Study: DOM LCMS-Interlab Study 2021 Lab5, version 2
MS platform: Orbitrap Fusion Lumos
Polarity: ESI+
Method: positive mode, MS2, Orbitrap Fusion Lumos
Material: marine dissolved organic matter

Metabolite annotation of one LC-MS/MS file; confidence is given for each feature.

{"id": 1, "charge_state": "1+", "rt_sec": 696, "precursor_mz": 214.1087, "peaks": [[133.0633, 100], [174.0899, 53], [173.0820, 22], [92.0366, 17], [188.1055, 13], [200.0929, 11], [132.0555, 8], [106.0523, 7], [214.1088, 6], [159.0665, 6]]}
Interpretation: Ion formula C11H12N5+; adduct and structure open. (p = 0.96).
Annotated peaks: 92.0366: C5H4N2+• | 132.0555: C7H6N3+ (loss of C4H6N2) | 133.0633: C7H7N3+• | 159.0665: C8H7N4+ (loss of C3H5N) | 173.0820: C9H9N4+ (loss of C2H3N) | 174.0899: C9H10N4+• | 188.1055: C10H12N4+• | 200.0929: C10H10N5+ (loss of CH2) | 214.1088: precursor

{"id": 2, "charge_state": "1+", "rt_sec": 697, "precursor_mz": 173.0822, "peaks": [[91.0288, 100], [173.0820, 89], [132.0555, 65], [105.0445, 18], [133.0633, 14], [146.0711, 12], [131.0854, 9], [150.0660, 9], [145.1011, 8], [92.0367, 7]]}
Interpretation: Ion formula C9H9N4+; adduct and structure open. (p = 0.96).
Annotated peaks: 91.0288: C5H3N2+ (loss of C4H6N2) | 105.0445: C6H5N2+ (loss of C3H4N2) | 132.0555: C7H6N3+ (loss of C2H3N) | 133.0633: C7H7N3+• | 146.0711: C8H8N3+ (loss of HCN) | 173.0820: precursor

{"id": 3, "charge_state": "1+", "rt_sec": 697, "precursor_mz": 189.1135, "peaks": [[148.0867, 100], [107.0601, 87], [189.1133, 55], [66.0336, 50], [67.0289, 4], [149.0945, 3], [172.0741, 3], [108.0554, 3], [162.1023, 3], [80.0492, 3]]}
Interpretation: Ion formula C10H13N4+; adduct and structure open. (p = 1.00).
Annotated peaks: 66.0336: C4H4N+ | 67.0289: C3H3N2+ | 107.0601: C6H7N2+ (loss of C4H6N2) | 148.0867: C8H10N3+ (loss of C2H3N) | 189.1133: precursor

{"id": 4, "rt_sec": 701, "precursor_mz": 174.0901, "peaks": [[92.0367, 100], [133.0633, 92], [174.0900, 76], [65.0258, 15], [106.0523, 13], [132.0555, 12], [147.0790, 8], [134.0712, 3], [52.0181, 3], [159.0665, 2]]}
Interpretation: Unknown.

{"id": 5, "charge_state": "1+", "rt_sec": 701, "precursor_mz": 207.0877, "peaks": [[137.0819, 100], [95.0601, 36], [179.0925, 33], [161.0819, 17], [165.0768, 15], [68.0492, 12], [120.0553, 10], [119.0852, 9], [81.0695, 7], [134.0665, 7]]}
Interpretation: Ion formula C9H11N4O2+; adduct and structure open. (p = 0.99).
Annotated peaks: 68.0492: C4H6N+ | 81.0695: C6H9+ | 95.0601: C5H7N2+ | 120.0553: C6H6N3+ (loss of C3H5NO2) | 137.0819: C6H9N4+ (loss of C3H2O2) | 161.0819: C8H9N4+ (loss of CH2O2) | 165.0768: C7H9N4O+ (loss of C2H2O) | 179.0925: C8H11N4O+ (loss of CO)

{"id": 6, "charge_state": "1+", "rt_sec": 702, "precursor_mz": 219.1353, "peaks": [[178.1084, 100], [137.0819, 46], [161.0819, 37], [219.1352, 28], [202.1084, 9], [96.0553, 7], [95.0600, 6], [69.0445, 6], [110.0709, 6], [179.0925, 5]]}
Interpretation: Ion formula C10H15N6+; adduct and structure open. (p = 1.00).
Annotated peaks: 69.0445: C3H5N2+ | 95.0600: C5H7N2+ | 96.0553: C4H6N3+ | 110.0709: C5H8N3+ | 137.0819: C6H9N4+ (loss of C4H6N2) | 161.0819: C8H9N4+ (loss of C2H6N2) | 178.1084: C8H12N5+ (loss of C2H3N) | 202.1084: C10H12N5+ (loss of NH3) | 219.1352: precursor

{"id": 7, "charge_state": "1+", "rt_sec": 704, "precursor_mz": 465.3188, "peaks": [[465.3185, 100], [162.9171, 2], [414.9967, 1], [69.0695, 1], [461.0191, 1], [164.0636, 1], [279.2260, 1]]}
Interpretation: No confident match or formula.

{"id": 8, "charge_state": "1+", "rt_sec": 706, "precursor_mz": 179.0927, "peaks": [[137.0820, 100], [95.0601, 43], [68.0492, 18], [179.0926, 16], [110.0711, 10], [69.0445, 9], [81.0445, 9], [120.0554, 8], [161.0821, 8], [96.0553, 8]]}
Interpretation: Ion formula C8H11N4O+; adduct and structure open. (p = 1.00).
Annotated peaks: 68.0492: C4H6N+ | 69.0445: C3H5N2+ | 81.0445: C4H5N2+ (loss of C4H6N2O) | 95.0601: C5H7N2+ (loss of C3H4N2O) | 96.0553: C4H6N3+ (loss of C4H5NO) | 110.0711: C5H8N3+ (loss of C3H3NO) | 120.0554: C6H6N3+ (loss of C2H5NO) | 137.0820: C6H9N4+ (loss of C2H2O) | 161.0821: C8H9N4+ (loss of H2O) | 179.0926: precursor

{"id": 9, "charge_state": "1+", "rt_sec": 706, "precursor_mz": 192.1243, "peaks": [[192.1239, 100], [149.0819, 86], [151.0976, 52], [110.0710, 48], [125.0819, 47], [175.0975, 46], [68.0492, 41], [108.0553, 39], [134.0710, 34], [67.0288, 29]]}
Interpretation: Ion formula C9H14N5+; adduct and structure open. (p = 1.00).
Annotated peaks: 67.0288: C3H3N2+ | 68.0492: C4H6N+ | 108.0553: C5H6N3+ (loss of C4H8N2) | 110.0710: C5H8N3+ (loss of C4H6N2) | 125.0819: C5H9N4+ (loss of C4H5N) | 134.0710: C7H8N3+ (loss of C2H6N2) | 149.0819: C7H9N4+ (loss of C2H5N) | 151.0976: C7H11N4+ (loss of C2H3N) | 175.0975: C9H11N4+ (loss of NH3) | 192.1239: precursor

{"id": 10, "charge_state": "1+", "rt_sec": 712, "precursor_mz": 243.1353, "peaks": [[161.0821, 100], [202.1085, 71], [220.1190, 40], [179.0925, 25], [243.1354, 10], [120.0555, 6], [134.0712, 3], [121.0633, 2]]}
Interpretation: Ion formula C12H15N6+; adduct and structure open. This ion alone may not settle the call. (p = 0.98).
Annotated peaks: 120.0555: C6H6N3+ | 161.0821: C8H9N4+ (loss of C4H6N2) | 202.1085: C10H12N5+ (loss of C2H3N) | 243.1354: precursor

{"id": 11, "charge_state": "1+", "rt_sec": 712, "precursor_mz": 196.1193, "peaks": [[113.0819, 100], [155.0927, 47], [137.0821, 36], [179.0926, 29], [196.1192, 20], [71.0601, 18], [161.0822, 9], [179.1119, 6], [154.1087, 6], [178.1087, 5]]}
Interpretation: Ion formula C8H14N5O+; adduct and structure open. (p = 0.99).
Annotated peaks: 71.0601: C3H7N2+ | 113.0819: C4H9N4+ (loss of C4H5NO) | 137.0821: C6H9N4+ (loss of C2H5NO) | 154.1087: C6H12N5+ (loss of C2H2O) | 155.0927: C6H11N4O+ (loss of C2H3N) | 161.0822: C8H9N4+ (loss of H2O + NH3) | 178.1087: C8H12N5+ (loss of H2O) | 179.0926: C8H11N4O+ (loss of NH3) | 196.1192: precursor

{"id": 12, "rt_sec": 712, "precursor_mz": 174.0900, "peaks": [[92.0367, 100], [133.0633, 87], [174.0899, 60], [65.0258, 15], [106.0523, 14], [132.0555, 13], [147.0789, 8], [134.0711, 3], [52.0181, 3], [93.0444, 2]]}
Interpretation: No confident match or formula.
